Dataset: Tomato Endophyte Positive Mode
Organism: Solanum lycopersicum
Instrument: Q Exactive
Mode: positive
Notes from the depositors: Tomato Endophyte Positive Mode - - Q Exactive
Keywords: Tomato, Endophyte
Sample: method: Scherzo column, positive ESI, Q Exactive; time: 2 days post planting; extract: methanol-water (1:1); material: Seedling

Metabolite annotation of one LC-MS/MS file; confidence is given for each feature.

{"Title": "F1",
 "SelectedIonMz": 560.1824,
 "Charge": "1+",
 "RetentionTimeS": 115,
 "ions": [[84.044, 230, "C4H6NO+"], [96.044, 83, "C5H6NO+"], [98.060, 55, "C5H8NO+"], [126.055, 529, "C6H8NO2+"], [138.055, 999, "C7H8NO2+"], [144.066, 209, "C6H10NO3+"], [168.066, 241, "C8H10NO3+"], [186.076, 233, "C8H12NO4+"], [204.087, 551, "C8H14NO5+"]]}
Call: Ion formula C20H34NO17+; adduct and structure open. Likely class: Organooxygen compounds.

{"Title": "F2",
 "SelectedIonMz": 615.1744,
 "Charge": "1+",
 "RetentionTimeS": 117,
 "ions": [[175.058, 52, "C5H12NaO5+"], [287.074, 18, "C10H16NaO8+"], [307.099, 429, "C10H20NaO9+"], [331.062, 21], [439.142, 222, "C15H28NaO13+"], [463.103, 18], [481.153, 23], [615.174, 999, "C21H36NaO19+ (precursor)"]]}
Call: Ion C21H36NaO19+, likely [M+Na]+ of C21H36O19; structure open.

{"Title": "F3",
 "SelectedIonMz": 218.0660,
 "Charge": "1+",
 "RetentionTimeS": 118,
 "ions": [[72.045, 217, "C3H6NO+"], [94.029, 226, "C5H4NO+"], [100.039, 91, "C4H6NO2+"], [124.039, 109, "C6H6NO2+"], [128.071, 167, "C6H10NO2+"], [130.050, 348, "C5H8NO3+"], [138.055, 72, "C7H8NO2+"], [156.066, 999, "C7H10NO3+"], [170.045, 148, "C7H8NO4+"], [172.060, 671, "C7H10NO4+"], [172.097, 140], [190.071, 290, "C7H12NO5+"], [200.055, 120, "C8H10NO5+"], [218.066, 545, "C8H12NO6+ (precursor)"]]}
Call: Ion formula C8H12NO6+; adduct and structure open.

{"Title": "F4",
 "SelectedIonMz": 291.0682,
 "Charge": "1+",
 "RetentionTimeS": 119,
 "ions": [[73.029, 10, "C3H5O2+"], [84.081, 11], [85.028, 14, "C4H5O2+"], [97.028, 12, "C5H5O2+"], [115.037, 118, "C3H8NaO3+"], [129.016, 59, "C3H6NaO4+"], [141.066, 17], [144.139, 11], [157.048, 11, "C5H10NaO4+"], [159.076, 12], [163.000, 17], [185.042, 37, "C6H10NaO5+"], [199.022, 37, "C6H8NaO6+"], [291.068, 999, "C9H16NaO9+ (precursor)"]]}
Call: Ion C9H16NaO9+, likely [M+Na]+ of C9H16O9; structure open.
Candidates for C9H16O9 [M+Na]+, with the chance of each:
- O=C(O)C1OC(OCC(O)CO)C(O)C(O)C1O (in silico): 9%
- O=C(O)C1OC(OC(CO)CO)C(O)C(O)C1O (in silico): 8%
- none of these: 83%

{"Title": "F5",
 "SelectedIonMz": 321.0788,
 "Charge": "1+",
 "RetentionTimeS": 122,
 "ions": [[159.026, 529, "C4H8NaO5+"], [185.042, 102, "C6H10NaO5+"], [321.079, 999, "C10H18NaO10+ (precursor)"]]}
Call: Ion C10H18NaO10+, likely [M+Na]+ of C10H18O10; structure open.

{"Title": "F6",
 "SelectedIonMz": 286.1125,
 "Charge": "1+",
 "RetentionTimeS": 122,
 "ions": [[75.044, 382, "C3H7O2+"], [85.029, 121, "C4H5O2+"], [93.055, 999, "C3H9O3+"], [95.013, 156, "C5H3O2+"], [103.039, 51, "C4H7O3+"], [113.023, 52, "C5H5O3+"], [124.039, 62], [141.018, 864, "C6H5O4+"], [159.029, 99, "C6H7O5+"], [161.047, 108], [185.092, 105], [240.123, 82], [251.076, 126, "C9H15O8+"]]}
Call: Ion C9H20NO9+, likely [M+NH4]+ of C9H16O9; structure open.

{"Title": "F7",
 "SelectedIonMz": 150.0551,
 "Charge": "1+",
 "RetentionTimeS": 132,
 "ions": [[90.903, 21], [94.065, 505, "C6H8N+"], [99.003, 31], [105.963, 28], [106.065, 166, "C7H8N+"], [116.966, 29], [122.019, 82], [122.060, 354, "C7H8NO+"], [150.055, 999, "C8H8NO2+ (precursor)"]]}
Call: Ion formula C8H8NO2+; adduct and structure open. Likely class: Pyridines and derivatives.
Candidates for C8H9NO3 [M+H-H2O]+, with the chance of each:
- Pyridoxal, Cc1ncc(CO)c(C=O)c1O: 30%
- none of these: 70%

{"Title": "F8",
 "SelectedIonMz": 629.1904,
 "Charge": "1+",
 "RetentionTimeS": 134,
 "ions": [[175.058, 53, "C5H12NaO5+"], [307.099, 441, "C10H20NaO9+"], [345.081, 39], [439.143, 325, "C15H28NaO13+"], [481.154, 56], [629.191, 999, "C22H38NaO19+ (precursor)"]]}
Call: Ion C22H38NaO19+, likely [M+Na]+ of C22H38O19; structure open. Likely class: Organooxygen compounds.
Candidates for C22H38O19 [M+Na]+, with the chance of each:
- COC1C(C(=O)O)OC(OC2C(OC3COC(OC(CO)C(O)C(O)CO)C(O)C3O)OCC(O)C2O)C(O)C1O: 45%
- none of these: 55%

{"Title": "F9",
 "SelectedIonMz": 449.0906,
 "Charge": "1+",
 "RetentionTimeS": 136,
 "ions": [[169.011, 10, "C5H6NaO5+"], [212.029, 13], [225.038, 17, "C8H10NaO6+"], [227.053, 10, "C8H12NaO6+"], [229.032, 117, "C7H10NaO7+"], [243.048, 162, "C8H12NaO7+"], [285.058, 25, "C10H14NaO8+"], [299.073, 16, "C11H16NaO8+"], [357.044, 11, "C12H14NaO11+"], [359.060, 10, "C14H15O11+"], [375.054, 73, "C12H16NaO12+"], [389.069, 112, "C13H18NaO12+"], [431.080, 28, "C15H20NaO13+"], [449.091, 999, "C15H22NaO14+ (precursor)"]]}
Call: Ion formula probably C15H22NaO14+.

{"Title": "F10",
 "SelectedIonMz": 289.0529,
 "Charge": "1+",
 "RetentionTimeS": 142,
 "ions": [[85.028, 7, "C4H5O2+"], [87.977, 8], [127.037, 43, "C4H8NaO3+"], [185.042, 34, "C6H10NaO5+"], [193.002, 16], [203.052, 34, "C6H12NaO6+"], [226.954, 12], [227.053, 18, "C8H12NaO6+"], [238.869, 8], [245.063, 84, "C8H14NaO7+"], [271.042, 11, "C9H12NaO8+"], [289.053, 999, "C9H14NaO9+ (precursor)"]]}
Call: Ion C9H14NaO9+, likely [M+Na]+ of C9H14O9; structure open.
Candidates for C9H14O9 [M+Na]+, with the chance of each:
- O=C(O)CC(=O)OCC1OC(O)C(O)C(O)C1O: 24%
- O=CC(O)C(O)C(O)C(O)COC(=O)CC(=O)O: 5%
- none of these: 71%

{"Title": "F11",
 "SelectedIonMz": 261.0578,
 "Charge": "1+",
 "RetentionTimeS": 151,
 "ions": [[102.017, 31], [144.958, 29], [148.023, 56], [155.032, 25, "C5H8NaO4+"], [157.047, 232, "C5H10NaO4+"], [162.969, 24], [181.047, 33, "C7H10NaO4+"], [225.037, 123], [243.048, 605, "C8H12NaO7+"], [261.058, 999, "C8H14NaO8+ (precursor)"]]}
Call: Ion C8H14NaO8+, likely [M+Na]+ of C8H14O8; structure open.
Candidates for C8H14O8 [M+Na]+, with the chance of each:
- 3-Deoxy-manno-oct-2-ulosonic acid, O=C(O)C1(O)CC(O)C(O)C(C(O)CO)O1: 29%
- O=C(O)C1(O)CC(O)C(C(O)C(O)CO)O1: 4%
- CC(O)C(O)C(O)C(O)C(O)C(=O)C(=O)O (in silico): 3%
- none of these: 64%

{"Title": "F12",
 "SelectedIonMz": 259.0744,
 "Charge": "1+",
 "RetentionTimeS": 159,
 "ions": [[84.081, 47, "C5H10N+"], [100.022, 600, "C4H6NS+"], [146.027, 999, "C5H8NO2S+"], [213.070, 161, "C9H13N2O2S+"], [259.075, 210, "C10H15N2O4S+ (precursor)"]]}
Call: Ion formula C10H15N2O4S+; adduct and structure open. Likely class: Carboxylic acids and derivatives.

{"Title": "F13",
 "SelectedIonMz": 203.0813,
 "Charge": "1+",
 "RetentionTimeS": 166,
 "ions": [[87.044, 89, "C4H7O2+"], [101.023, 112], [103.024, 58], [115.039, 64], [130.065, 341, "C9H8N+"], [131.019, 90], [143.034, 209], [157.013, 53], [157.076, 999, "C10H9N2+"], [160.076, 46, "C10H10NO+"], [161.045, 48], [185.071, 49, "C11H9N2O+"], [203.082, 669, "C11H11N2O2+ (precursor)"]]}
Call: Ion formula C11H11N2O2+; adduct and structure open. This ion alone may not settle the call.

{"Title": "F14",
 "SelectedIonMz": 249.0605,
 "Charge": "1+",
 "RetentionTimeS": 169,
 "ions": [[85.028, 71, "C4H5O2+"], [95.013, 999, "C5H3O2+"], [101.023, 75, "C4H5O3+"], [113.023, 64, "C5H5O3+"], [116.986, 50], [119.034, 188, "C4H7O4+"], [143.034, 48, "C6H7O4+"], [150.055, 138], [153.018, 156, "C7H5O4+"], [155.034, 418, "C7H7O4+"], [169.050, 262, "C8H9O4+"], [171.030, 78, "C7H7O5+"], [203.055, 67, "C8H11O6+"], [231.049, 124, "C9H11O7+"]]}
Call: Ion formula C9H13O8+; adduct and structure open.

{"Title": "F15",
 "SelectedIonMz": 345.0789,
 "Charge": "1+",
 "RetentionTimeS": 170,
 "ions": [[139.000, 67, "C4H4NaO4+"], [153.016, 19, "C5H6NaO4+"], [153.052, 21, "C6H10NaO3+"], [197.038, 21], [198.041, 14], [211.058, 89, "C8H12NaO5+"], [226.073, 20], [229.068, 255, "C8H14NaO6+"], [270.062, 22], [327.068, 316, "C12H16NaO9+"], [345.079, 999, "C12H18NaO10+ (precursor)"]]}
Call: Ion C12H18NaO10+, likely [M+Na]+ of C12H18O10; structure open.
Candidates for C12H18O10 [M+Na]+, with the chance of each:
- Lepidimoic acid, CC1OC(O)C(OC2OC(C(=O)O)=CC(O)C2O)C(O)C1O: 37%
- CC(O)C(O)C(O)C(C=O)OC1OC(C(=O)O)=CC(O)C1O: 14%
- CC(O)C1OC(O)C(OC2OC(C(=O)O)=CC(O)C2O)C1O: 4%
- none of these: 45%

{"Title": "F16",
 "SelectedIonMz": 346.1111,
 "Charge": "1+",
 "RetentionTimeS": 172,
 "ions": [[138.053, 170, "C5H9NNaO2+"], [153.016, 46, "C5H6NaO4+"], [166.048, 95, "C6H9NNaO3+"], [184.058, 999, "C6H11NNaO4+"], [229.069, 52, "C8H14NaO6+"], [230.072, 108], [315.068, 94, "C11H16NaO9+"], [328.072, 219], [346.111, 845, "C12H21NNaO9+ (precursor)"]]}
Call: Ion C12H21NNaO9+, likely [M+Na]+ of C12H21NO9; structure open.

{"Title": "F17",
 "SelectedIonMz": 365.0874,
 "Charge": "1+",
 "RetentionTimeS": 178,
 "ions": [[130.065, 72], [139.037, 234, "C5H8NaO3+"], [157.029, 97], [185.042, 131], [203.035, 758, "C6H12NaO4S+"], [203.052, 114, "C6H12NaO6+"], [203.080, 40], [301.089, 524, "C11H18NaO8+"], [365.087, 999, "C12H22NaO9S+ (precursor)"]]}
Call: Ion C12H22NaO9S+, likely [M+Na]+ of C12H22O9S; structure open. Likely class: Fatty Acyls.
Candidates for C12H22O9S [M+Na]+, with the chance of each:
- C[S+]([O-])CCCC(OC1OC(CO)C(O)C(O)C1O)C(=O)O (in silico): 11%
- none of these: 89%

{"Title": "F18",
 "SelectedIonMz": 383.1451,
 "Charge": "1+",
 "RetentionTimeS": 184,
 "ions": [[85.028, 224, "C4H5O2+"], [130.065, 376, "C9H8N+"], [144.081, 173, "C10H10N+"], [145.076, 186, "C9H9N2+"], [157.076, 481, "C10H9N2+"], [158.060, 348, "C10H8NO+"], [175.087, 609, "C10H11N2O+"], [200.071, 169, "C12H10NO2+"], [203.081, 999, "C11H11N2O2+"], [217.097, 326, "C12H13N2O2+"], [221.092, 397, "C11H13N2O3+"], [245.092, 226, "C13H13N2O3+"], [263.102, 334, "C13H15N2O4+"], [365.135, 243, "C17H21N2O7+"]]}
Call: Ion C17H23N2O8+, likely [M+H]+ of C17H22N2O8; structure open.

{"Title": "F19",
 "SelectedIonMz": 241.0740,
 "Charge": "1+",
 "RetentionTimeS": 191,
 "ions": [[85.065, 999, "C5H9O+"], [103.075, 103, "C5H11O2+"], [135.047, 51, "C5H11O2S+"], [223.064, 163, "C8H15O5S+"], [241.074, 173, "C8H17O6S+ (precursor)"]]}
Call: Ion C8H17O6S+, likely [M+H]+ of C8H16O6S; structure open.

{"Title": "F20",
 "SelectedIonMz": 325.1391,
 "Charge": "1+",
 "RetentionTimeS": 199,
 "ions": [[145.076, 999, "C9H9N2+"], [163.087, 439, "C9H11N2O+"], [325.139, 751, "C15H21N2O6+ (precursor)"]]}
Call: Ion C15H21N2O6+, likely [M+H]+ of C15H20N2O6; structure open. Likely class: Organooxygen compounds.
Candidates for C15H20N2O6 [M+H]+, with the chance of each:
- Cc1ccc2nc(COC3OC(CO)C(O)C(O)C3O)[nH]c2c1 (in silico): 14%
- none of these: 86%

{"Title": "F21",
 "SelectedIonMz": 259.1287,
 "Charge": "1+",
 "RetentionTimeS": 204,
 "ions": [[74.024, 876, "C2H4NO2+"], [84.045, 999, "C4H6NO+"], [130.050, 564, "C5H8NO3+"], [130.086, 824, "C6H12NO2+"], [135.044, 82, "C8H7O2+"], [146.027, 73], [150.092, 74, "C9H12NO+"], [161.060, 77, "C10H9O2+"], [185.060, 75], [196.097, 362, "C10H14NO3+"], [213.054, 222], [231.066, 185], [242.102, 125, "C11H16NO5+"], [259.129, 498, "C11H19N2O5+ (precursor)"]]}
Call: Ion C11H19N2O5+, likely [M+H]+ of C11H18N2O5; structure open. Likely class: Carboxylic acids and derivatives.
Candidates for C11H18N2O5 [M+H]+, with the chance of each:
- C=C(C)CC(NC(=O)CCC(N)C(=O)O)C(=O)O (in silico): 12%
- none of these: 88%

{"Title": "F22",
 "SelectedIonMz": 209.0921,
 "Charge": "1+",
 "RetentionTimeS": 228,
 "ions": [[74.024, 211, "C2H4NO2+"], [94.065, 999, "C6H8N+ (piece *c1ccccc1N)"], [99.008, 121, "C4H3O3+"], [118.065, 271, "C8H8N+"], [120.044, 300, "C7H6NO+ (piece *C(=O)c1ccccc1N)"], [132.044, 113, "C8H6NO+"], [136.076, 381, "C8H10NO+ (piece *CC(=O)c1ccccc1N)"], [146.060, 842, "C9H8NO+"], [150.055, 235, "C8H8NO2+"], [163.087, 89, "C9H11N2O+"], [174.055, 415, "C10H8NO2+"], [185.928, 160], [192.066, 417, "C10H10NO3+"], [203.939, 597]]}
Call: Neutral formula C10H12N2O3 ([M+H]+); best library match Kynurenine, SMILES Nc1ccccc1C(=O)CC(N)C(=O)O. Compound class: Organooxygen compounds.

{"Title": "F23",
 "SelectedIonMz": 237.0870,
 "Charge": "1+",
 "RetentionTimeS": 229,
 "ions": [[118.065, 75, "C8H8N+"], [130.065, 81, "C9H8N+"], [146.060, 999, "C9H8NO+"], [157.076, 167, "C10H9N2+"], [203.082, 153], [213.923, 42]]}
Call: Ion C11H13N2O4+, likely [M+H]+ of C11H12N2O4; structure open.
Candidates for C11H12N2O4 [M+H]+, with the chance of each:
- O=C(O)C1CC2(OO)c3ccccc3NC2N1: 22%
- NC(CC12OOC1Nc1ccccc12)C(=O)O: 11%
- Formylkynurenine, NC(CC(=O)c1ccccc1NC=O)C(=O)O: 8%
- O=C(O)C1CC2c3ccccc3N(O)C2(O)N1: 7%
- 2-amino-3-[(3S)-3-hydroperoxyindol-3-yl]propanoic acid, NC(CC1(OO)C=Nc2ccccc21)C(=O)O: 6%
- none of these: 46%

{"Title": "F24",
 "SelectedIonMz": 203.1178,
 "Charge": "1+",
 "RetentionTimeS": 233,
 "ions": [[130.065, 102, "C9H8N+"], [157.076, 292], [159.068, 48], [160.076, 261, "C10H10NO+"], [171.068, 70], [174.091, 530, "C11H12NO+"], [186.091, 999, "C12H12NO+"]]}
Call: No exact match. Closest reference: a known compound, COc1cc2c(cn1)C1NCCC1CC2 ([M+H]+ 205.1335), shifted by -2.0157 (-H2). Likely C12H14N2O, observed as [M+H]+. The formula is firmer than the structure.

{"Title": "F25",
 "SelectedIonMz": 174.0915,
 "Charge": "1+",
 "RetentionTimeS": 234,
 "ions": [[74.060, 31, "C3H8NO+"], [82.065, 30, "C5H8N+"], [84.044, 76, "C4H6NO+"], [86.060, 51, "C4H8NO+"], [114.055, 27], [128.071, 65], [131.073, 32], [132.044, 37, "C8H6NO+"], [133.052, 26], [146.060, 93, "C9H8NO+"], [146.096, 58, "C10H12N+"], [156.066, 109], [159.068, 386, "C10H9NO+•"], [174.091, 999, "C11H12NO+ (precursor)"]]}
Call: Ion formula C11H12NO+; adduct and structure open. Possibly formed in the source.

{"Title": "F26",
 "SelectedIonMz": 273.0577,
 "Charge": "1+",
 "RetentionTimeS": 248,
 "ions": [[98.984, 12], [121.064, 10, "C8H9O+"], [139.000, 50, "C4H4NaO4+"], [141.066, 9], [153.016, 42, "C5H6NaO4+"], [172.952, 40], [190.962, 10], [192.920, 9], [199.022, 24, "C6H8NaO6+"], [213.037, 213, "C7H10NaO6+"], [228.909, 12], [255.048, 103, "C9H12NaO7+"], [273.058, 999, "C9H14NaO8+ (precursor)"]]}
Call: Ion C9H14NaO8+, likely [M+Na]+ of C9H14O8; structure open.
Candidates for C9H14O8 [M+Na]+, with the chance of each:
- O=C1OC(C(O)CO)C(OCC(O)CO)=C1O: 11%
- none of these: 89%

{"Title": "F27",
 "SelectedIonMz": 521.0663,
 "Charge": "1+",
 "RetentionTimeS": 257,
 "ions": [[81.034, 49, "C5H5O+"], [85.028, 125, "C4H5O2+"], [98.984, 999, "H4O4P+"], [109.028, 162, "C6H5O2+"], [127.039, 399, "C6H7O3+"], [207.005, 155, "C6H8O6P+"], [225.016, 104, "C6H10O7P+"], [243.026, 178, "C6H12O8P+"]]}
Call: Ion formula C12H27O18P2+; adduct and structure open. Likely class: Organooxygen compounds.
Candidates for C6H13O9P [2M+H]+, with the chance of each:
- Glucose 6-phosphate, O=P(O)(O)OCC1OC(O)C(O)C(O)C1O: 38%
- none of these: 62%

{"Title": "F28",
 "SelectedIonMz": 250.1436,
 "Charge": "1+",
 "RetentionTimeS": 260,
 "ions": [[177.078, 150, "C10H11NO2+•"], [206.118, 999, "C12H16NO2+"], [250.144, 254, "C14H20NO3+ (precursor)"]]}
Call: Ion formula C14H20NO3+; adduct and structure open.

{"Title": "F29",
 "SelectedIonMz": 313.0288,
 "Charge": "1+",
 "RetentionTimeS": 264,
 "ions": [[120.966, 205], [162.977, 97, "C2H5NaO5P+"], [180.088, 153], [181.091, 43], [197.041, 57], [204.987, 38], [215.053, 117, "C7H12NaO6+"], [222.998, 71, "C4H9NaO7P+"], [233.063, 61, "C7H14NaO7+"], [240.988, 45], [258.997, 68], [277.008, 199], [295.018, 806, "C7H13NaO9P+"], [313.029, 999, "C7H15NaO10P+ (precursor)"]]}
Call: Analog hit: Glucose 6-phosphate | O=P(O)(O)OCC1OC(O)C(O)C(O)C1O | [M+Na]+ | delta +30.0106 | +CH2O. Ion C7H15NaO10P+, neutral C7H15O10P. The formula is firmer than the structure.

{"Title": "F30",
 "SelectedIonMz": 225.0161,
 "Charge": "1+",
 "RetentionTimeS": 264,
 "ions": [[79.055, 40, "C6H7+"], [81.034, 579, "C5H5O+"], [85.029, 46, "C4H5O2+"], [93.070, 124], [98.984, 352, "H4O4P+"], [99.044, 119, "C5H7O2+"], [109.028, 472, "C6H5O2+"], [121.065, 58], [127.039, 999, "C6H7O3+"], [165.055, 99], [225.016, 204, "C6H10O7P+ (precursor)"]]}
Call: Ion formula C6H10O7P+; adduct and structure open.
Candidates, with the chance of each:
- O=P1(O)OCC2OC(O)C(O)C(O)C2O1 as [M+H-H2O]+: 6%
- O=C1C=CC(C(O)COP(=O)(O)O)O1 as [M+H]+: 4%
- O=C1COP(=O)(O)OCC(O)C(O)C1O as [M+H-H2O]+: 4%
- none of these: 86%
